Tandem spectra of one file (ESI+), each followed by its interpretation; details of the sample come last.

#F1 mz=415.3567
81.070|14(C6H9+) 95.086|32(C7H11+) 109.101|34(C8H13+) 111.081|31(C7H11O+) 119.086|31(C9H11+) 133.101|14(C10H13+) 135.117|17(C10H15+) 137.096|20(C9H13O+) 147.117|26(C11H15+) 171.117|31(C13H15+) 289.253|16(C20H33O+) 379.336|39(C28H43+ loss of 2 H2O) 397.347|100(C28H45O+ loss of H2O) 415.357|24(C28H47O2+ precursor)
Call: Likely formula C28H46O2 ([M+H]+, ion C28H47O2+). (p = 0.88). RT 527 s.

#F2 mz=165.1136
50.988|4 59.061|7(C2H7N2+) 82.061|7 83.061|40(C4H7N2+ loss of C4H6N2) 107.060|49(C6H7N2+ loss of C2H6N2) 115.964|25 116.972|6 124.087|100(C6H10N3+ loss of C2H3N) 125.071|5 142.967|10 143.938|6 148.087|70(C8H10N3+ loss of NH3) 165.114|74(C8H13N4+ precursor)
Call: Composition C8H13N4+; not identified further. (p = 1.00). RT 549 s.

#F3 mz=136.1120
54.009|3 94.065|5(C6H8N+ loss of C3H6) 107.086|3(C8H11+ loss of CH3N) 109.076|5 136.112|100(C9H14N+ precursor)
Call: Composition C9H14N+; not identified further. (p = 1.00). RT 559 s.

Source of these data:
Species: Rattus norvegicus
MS platform: Q Exactive
Preparation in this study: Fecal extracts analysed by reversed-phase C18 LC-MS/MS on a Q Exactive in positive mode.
Sample metadata: material: feces; treatment: prebiotic diet; setting: normal light-dark cycle
Dataset: ONR Primary - Rat - fecal
